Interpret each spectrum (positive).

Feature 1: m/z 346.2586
293.211 [447] [C18H29O3+ loss of 2 H2O + NH3],
275.200 [195] [C18H27O2+ loss of H9NO3],
173.117 [312] [C9H17O3+],
167.107 [211] [C10H15O2+],
151.111 [200] [C10H15O+],
149.096 [242] [C10H13O+],
139.112 [355] [C9H15O+],
137.096 [211] [C9H13O+],
135.117 [244] [C10H15+],
133.101 [302] [C10H13+],
131.085 [207] [C10H11+],
125.096 [360] [C8H13O+],
121.101 [564] [C9H13+],
119.085 [251] [C9H11+],
113.096 [344] [C7H13O+],
109.101 [624] [C8H13+],
107.086 [384] [C8H11+],
97.101 [300] [C7H13+],
95.085 [999] [C7H11+],
95.049 [235] [C6H7O+],
93.070 [451] [C7H9+],
91.054 [349] [C7H7+],
83.086 [321] [C6H11+],
81.070 [511] [C6H9+],
79.054 [339] [C6H7+],
69.070 [260] [C5H9+],
67.054 [480] [C5H7+],
55.055 [310] [C4H7+]
Which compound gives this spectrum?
The ion is C18H36NO5+. tR 311 s.

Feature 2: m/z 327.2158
309.206 [185] [C18H29O4+ loss of H2O],
291.195 [999] [C18H27O3+ loss of 2 H2O],
273.184 [291] [C18H25O2+ loss of 3 H2O],
263.200 [299] [C17H27O2+ loss of CH2O2 + H2O],
245.190 [264] [C17H25O+ loss of CH6O4],
195.101 [341] [C11H15O3+],
179.107 [146] [C11H15O2+],
165.091 [400] [C10H13O2+],
155.107 [219] [C9H15O2+],
153.091 [166] [C9H13O2+],
147.117 [136] [C11H15+],
137.096 [784] [C9H13O+],
119.085 [353] [C9H11+],
111.080 [915] [C7H11O+],
111.044 [116] [C6H7O2+],
109.101 [372] [C8H13+],
107.086 [149] [C8H11+],
99.080 [437] [C6H11O+],
95.085 [613] [C7H11+],
93.070 [283] [C7H9+],
91.054 [117] [C7H7+],
83.086 [187] [C6H11+],
81.070 [212] [C6H9+],
79.054 [118] [C6H7+],
71.086 [439] [C5H11+],
67.055 [196] [C5H7+],
55.055 [163] [C4H7+],
55.018 [320] [C3H3O+]
Identity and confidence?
The ion is C18H31O5+. tR 308 s.

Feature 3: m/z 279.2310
279.231 [352] [C18H31O2+ precursor],
261.221 [82] [C18H29O+ loss of H2O],
173.132 [120],
161.133 [82] [C12H17+],
151.148 [43] [C11H19+],
149.132 [88] [C11H17+],
149.096 [42] [C10H13O+],
149.023 [179],
147.117 [74] [C11H15+],
137.132 [137] [C10H17+],
135.117 [136] [C10H15+],
133.101 [77] [C10H13+],
131.086 [71] [C10H11+],
123.117 [214] [C9H15+],
121.101 [137] [C9H13+],
119.086 [100] [C9H11+],
109.101 [391] [C8H13+],
107.085 [136] [C8H11+],
99.080 [72] [C6H11O+],
95.085 [999] [C7H11+],
93.070 [122] [C7H9+],
83.086 [84] [C6H11+],
81.070 [939] [C6H9+],
79.054 [77] [C6H7+],
71.086 [44] [C5H11+],
69.070 [115] [C5H9+],
67.055 [659] [C5H7+],
55.055 [38]
What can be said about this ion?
The ion is C18H31O2+. Class: Fatty Acyls. tR 310 s.

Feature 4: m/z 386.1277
386.128 [999] [C18H20N5O3S+ precursor],
369.242 [30],
324.945 [6],
320.150 [55],
311.080 [43],
305.126 [12],
293.070 [36] [C12H13N4O3S+ loss of C6H7N],
245.103 [30],
232.126 [13],
231.124 [263] [C12H15N4O+],
230.116 [243] [C12H14N4O+•],
229.108 [450] [C12H13N4O+],
215.093 [39] [C11H11N4O+],
214.084 [9],
202.098 [23] [C11H12N3O+],
197.083 [10],
157.048 [13],
156.011 [91] [C6H6NO2S+],
151.112 [7],
135.116 [7],
125.058 [7],
121.101 [7],
108.045 [51] [C6H6NO+],
106.065 [34] [C7H8N+],
95.085 [8],
93.069 [7],
92.049 [8] [C6H6N+],
81.070 [20]
What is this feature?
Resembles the [M+H]+ spectrum of Sulfapyrazole (Cc1cc(NS(=O)(=O)c2ccc(N)cc2)n(-c2ccccc2)n1, m/z 329.1067); the precursor differs by +C2H3NO. Ion C18H20N5O3S+, neutral C18H19N5O3S. The scaffold is a hypothesis. tR 309 s.

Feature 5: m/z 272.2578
272.258 [301] [C16H34NO2+ precursor],
255.251 [91],
254.248 [999] [C16H32NO+ loss of H2O],
192.911 [11],
100.076 [155] [C5H10NO+],
86.060 [63] [C4H8NO+],
57.071 [24]
What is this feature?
C16H34NO2+; most likely C16H33NO2 as [M+H]+. No structure assigned. tR 307 s.
Possible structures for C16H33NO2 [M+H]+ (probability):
- CCCCCCCCCCCCN1CCOC(O)C1 (in silico): 0.11
- not listed: 0.89

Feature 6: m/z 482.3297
464.278 [104],
446.309 [132] [C27H44NO2S+ loss of 2 H2O],
429.302 [95],
428.298 [542] [C27H42NOS+ loss of 3 H2O],
337.252 [293] [C24H33O+],
319.242 [150] [C24H31+],
227.180 [62] [C17H23+],
227.144 [89],
225.164 [56] [C17H21+],
215.179 [47] [C16H23+],
213.164 [116] [C16H21+],
211.148 [46] [C16H19+],
209.133 [120] [C16H17+],
201.163 [90] [C15H21+],
199.147 [61] [C15H19+],
174.095 [110] [C8H16NOS+],
161.133 [65] [C12H17+],
159.117 [72] [C12H15+],
157.101 [50] [C12H13+],
147.117 [80] [C11H15+],
145.101 [49] [C11H13+],
126.022 [171] [C2H8NO3S+],
119.086 [47] [C9H11+],
107.085 [69] [C8H11+],
95.086 [51] [C7H11+],
92.053 [251] [C3H10NS+],
81.070 [59] [C6H9+],
75.027 [999] [C3H7S+]
Which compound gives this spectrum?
C27H48NO4S+; most likely C27H47NO4S as [M+H]+. No structure assigned. Class: Steroids and steroid derivatives. tR 308 s.
Possible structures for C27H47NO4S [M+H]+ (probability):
- CSCCNC(=O)CCC(C)C1CCC2C3C(O)CC4CC(O)CCC4(C)C3CC(O)C12C: 0.45
- CSCCNC(=O)CCC(C)C1CCC2C3C(O)C(O)C4CC(O)CCC4(C)C3CCC12C: 0.14
- CSCCNC(=O)CCC(C)C1C(O)CC2C3C(O)CC4CC(O)CCC4(C)C3CCC21C (in silico): 0.03
- not listed: 0.38

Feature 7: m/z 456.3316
456.331 [999] [C25H46NO6+ precursor],
379.247 [84] [C22H35O5+ loss of C3H11NO],
277.216 [199] [C18H29O2+],
249.221 [24],
241.194 [23],
165.127 [28],
165.091 [24],
161.132 [26],
159.118 [24],
149.132 [70] [C11H17+],
147.117 [36] [C11H15+],
145.101 [30],
144.102 [91] [C7H14NO2+],
135.117 [151] [C10H15+],
133.101 [38] [C10H13+],
121.101 [227] [C9H13+],
119.085 [73] [C9H11+],
111.080 [25],
109.101 [97] [C8H13+],
107.085 [109] [C8H11+],
95.085 [90] [C7H11+],
93.070 [84] [C7H9+],
85.028 [874] [C4H5O2+],
83.085 [30],
81.070 [152] [C6H9+],
69.070 [35] [C5H9+],
67.054 [69] [C5H7+],
60.081 [259] [C3H10N+]
Identity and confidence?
acylcarnitine; CAR 18:2;O2; C25H45NO6; [M+H]+. The places of the oxygens and of any double bond are not determined. tR 312 s.

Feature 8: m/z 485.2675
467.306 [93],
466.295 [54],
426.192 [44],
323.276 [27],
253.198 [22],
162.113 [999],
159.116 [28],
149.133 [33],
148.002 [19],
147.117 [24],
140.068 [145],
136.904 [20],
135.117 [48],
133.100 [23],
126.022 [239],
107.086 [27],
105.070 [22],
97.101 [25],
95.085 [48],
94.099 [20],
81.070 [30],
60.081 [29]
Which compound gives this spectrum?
No annotation. tR 313 s.

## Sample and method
Species: Mus musculus
Mass spectrometer: Q Exactive
Preparation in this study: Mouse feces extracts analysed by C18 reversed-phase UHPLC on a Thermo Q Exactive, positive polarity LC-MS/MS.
This injection: medium: high-fat diet; material: feces
Data set: SEED - Fpr1
